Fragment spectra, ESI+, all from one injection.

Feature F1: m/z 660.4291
291.232  18 = C19H31O2+
247.206  20 = C17H27O+
181.087  7 = C10H13O3+
165.092  11 = C10H13O2+
147.081  6 = C10H11O+
133.086  11 = C6H13O3+
121.065  14 = C8H9O+
117.091  5 = C6H13O2+
116.043  6
115.039  100 = C5H7O3+
105.071  5 = C8H9+
89.060  21 = C4H9O2+
87.045  19 = C4H7O2+
85.102  14 = C6H13+
73.029  69 = C3H5O2+
71.087  31 = C5H11+
59.050  21 = C3H7O+
57.071  10 = C4H9+
Interpretation: Likely formula C34H58O11 ([M+NH4]+, ion C34H62NO11+). (p = 0.91). RT = 974 s

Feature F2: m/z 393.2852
378.265  3
377.263  28
376.259  100 = C21H34N3O3+ loss of NH3
315.142  6
150.027  5
149.024  28 = C8H5O3+
119.086  5 = C9H11+
89.061  2
87.045  16 = C4H7O2+
71.087  6 = C5H11+
57.071  3
Interpretation: Best ion formula, uncertain: C21H37N4O3+. (p = 0.64). RT = 975 s.
Structure candidates for C21H33N3O3 [M+NH4]+, most likely first: CC(C)(C)C(=O)Nc1cc(NC(=O)C(C)(C)C)cc(NC(=O)C(C)(C)C)c1 (25%) | not listed (75%)

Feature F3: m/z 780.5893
392.292  27 = C20H43NO4P+
390.310  29
389.305  100 = C25H41O3+
294.315  25 = C20H40N+
121.102  30 = C9H13+
119.086  23 = C9H11+
109.102  26 = C8H13+
107.086  25 = C8H11+
95.086  50 = C7H11+
93.071  39 = C7H9+
85.102  32 = C6H13+
83.086  22 = C6H11+
81.071  50 = C6H9+
79.055  25 = C6H7+
71.087  42 = C5H11+
69.071  31 = C5H9+
67.055  41 = C5H7+
57.071  32 = C4H9+
Interpretation: Composition C45H83NO7P+; not identified further. Likely class: Glycerophospholipids. (p = 0.96). RT = 977 s

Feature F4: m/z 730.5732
392.292  17 = C20H43NO4P+
367.321  34 = C23H43O3+
340.293  20
339.289  100 = C21H39O3+
307.300  10 = C21H39O+
294.316  13 = C20H40N+
135.117  15 = C10H15+
121.102  18 = C9H13+
111.117  11 = C8H15+
109.102  18 = C8H13+
97.102  21 = C7H13+
95.086  26 = C7H11+
83.086  26 = C6H11+
81.071  25 = C6H9+
71.087  11 = C5H11+
69.071  23 = C5H9+
67.055  14 = C5H7+
57.071  11 = C4H9+
Interpretation: Composition C41H81NO7P+; not identified further. Likely class: Glycerophospholipids. (p = 1.00). RT = 978 s

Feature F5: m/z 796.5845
678.351  40
663.331  40
656.569  58
655.566  100 = C43H75O4+
309.279  56 = C20H37O2+
119.086  37 = C9H11+
109.102  54 = C8H13+
105.071  41 = C8H9+
97.102  39 = C7H13+
95.086  81 = C7H11+
91.055  40 = C7H7+
85.102  52 = C6H13+
83.086  47 = C6H11+
81.071  71 = C6H9+
73.029  79 = C3H5O2+
71.087  81 = C5H11+
67.055  48 = C5H7+
57.071  55 = C4H9+
Interpretation: Level 3: PE 40:4 | C45H82NO8P | [M+H]+. RT = 982 s

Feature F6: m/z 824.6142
684.601  44
683.597  100 = C45H79O4+
662.288  19
123.118  19 = C9H15+
119.086  56 = C9H11+
109.102  35 = C8H13+
107.086  19 = C8H11+
105.070  20 = C8H9+
97.102  30 = C7H13+
95.086  69 = C7H11+
93.071  24 = C7H9+
91.055  23 = C7H7+
85.102  36 = C6H13+
83.086  31 = C6H11+
81.071  63 = C6H9+
71.087  54 = C5H11+
69.071  23 = C5H9+
67.055  36 = C5H7+
Interpretation: Composition C47H87NO8P+; not identified further. Likely class: Glycerophospholipids. (p = 0.99). RT = 982 s

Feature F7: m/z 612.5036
525.376  21
524.371  64
376.262  13
177.113  9
133.086  12
117.091  10 = C6H13O2+
115.076  10 = C6H11O2+
115.039  12 = C5H7O3+
99.117  8 = C7H15+
97.102  8 = C7H13+
89.061  100
87.045  41 = C4H7O2+
85.102  44 = C6H13+
73.066  15 = C4H9O+
73.029  10 = C3H5O2+
71.087  58 = C5H11+
59.050  23 = C3H7O+
57.071  39 = C4H9+
Interpretation: Likely formula C32H66O9 ([M+NH4]+, ion C32H70NO9+). Likely class: Organooxygen compounds. (p = 0.93). RT = 983 s.
Structure candidates for C32H66O9 [M+NH4]+, most likely first: CCCCCCCCCCCCCCCCOCCOCCOCCOCCOCCOCCOCCOCCO (23%) | CCCCCCCCCCCCCCCOCC(C)OCCOCCOCCOCCOCCOCCOCCO (8%) | CCCCCCCCCCCCCCOCC(C)OCC(C)OCCOCCOCCOCCOCCOCCO (6%) | not listed (63%)

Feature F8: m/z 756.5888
390.276  19 = C20H41NO4P+
368.324  26
367.321  100 = C23H43O3+
292.300  15 = C20H38N+
135.117  11 = C10H15+
121.102  12 = C9H13+
111.117  9 = C8H15+
109.102  16 = C8H13+
97.102  18 = C7H13+
95.086  27 = C7H11+
93.071  7 = C7H9+
85.102  7 = C6H13+
83.086  21 = C6H11+
81.071  21 = C6H9+
71.087  12 = C5H11+
69.071  19 = C5H9+
67.055  14 = C5H7+
57.071  10 = C4H9+
Interpretation: Likely formula C43H82NO7P ([M+H]+, ion C43H83NO7P+). Likely class: Glycerophospholipids. (p = 0.98). RT = 983 s

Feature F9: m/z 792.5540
715.383  39
652.537  30
651.534  56
184.074  49 = C5H15NO4P+
131.086  28 = C10H11+
115.039  100 = C5H7O3+
109.102  28 = C8H13+
95.086  46 = C7H11+
93.071  33 = C7H9+
91.055  31 = C7H7+
89.061  27
85.102  49 = C6H13+
81.071  41 = C6H9+
79.055  26 = C6H7+
73.029  96 = C3H5O2+
71.087  72 = C5H11+
67.055  38 = C5H7+
57.071  37 = C4H9+
Interpretation: Composition C45H79NO8P+; not identified further. Likely class: Glycerophospholipids. (p = 0.99). RT = 984 s

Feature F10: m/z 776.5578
392.293  33 = C20H43NO4P+
385.273  100
294.315  37 = C20H40N+
184.073  57 = C5H15NO4P+
164.008  39
131.086  29 = C10H11+
121.102  32 = C9H13+
120.966  42
119.086  36 = C9H11+
107.086  34 = C8H11+
105.071  33 = C8H9+
95.086  62 = C7H11+
93.071  68 = C7H9+
91.055  50 = C7H7+
81.071  65 = C6H9+
79.055  53 = C6H7+
69.071  31 = C5H9+
67.055  65 = C5H7+
Interpretation: Composition C45H79NO7P+; not identified further. Likely class: Glycerophospholipids. (p = 0.99). RT = 984 s

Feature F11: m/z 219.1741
219.175  100 = C15H23O+ precursor
206.162  3
205.159  26 = C14H21O+ loss of CH2
203.144  4 = C14H19O+ loss of CH4
177.127  1
163.112  1
145.050  2
135.117  1 = C10H15+ loss of C5H8O
121.065  3 = C8H9O+ loss of C7H14
121.029  4
113.964  3
113.060  2
112.087  1
109.102  1 = C8H13+
101.060  2
100.112  1
83.086  1
57.071  3 = C4H9+
Interpretation: Composition C15H23O+; not identified further. May be an in-source fragment. (p = 0.97). RT = 988 s

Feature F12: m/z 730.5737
392.292  18 = C20H43NO4P+
367.320  38 = C23H43O3+
340.293  26
339.290  100 = C21H39O3+
307.299  10 = C21H39O+
294.316  14 = C20H40N+
135.117  14 = C10H15+
121.102  18 = C9H13+
109.102  17 = C8H13+
97.102  20 = C7H13+
97.065  11 = C6H9O+
95.086  28 = C7H11+
83.086  26 = C6H11+
81.071  24 = C6H9+
71.087  12 = C5H11+
69.071  23 = C5H9+
67.055  14 = C5H7+
57.071  12 = C4H9+
Interpretation: Composition C41H81NO7P+; not identified further. Likely class: Glycerophospholipids. (p = 1.00). RT = 989 s

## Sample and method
Species: Fusarium fujikuroi
Acquired on: Q Exactive
Treatment: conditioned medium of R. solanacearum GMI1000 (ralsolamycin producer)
Medium: high-nitrogen ICI medium (60 mM NH4NO3)
Material: culture extract
Study: Fusarium
Tags: Co-Culture 10% ICI 100% ICI
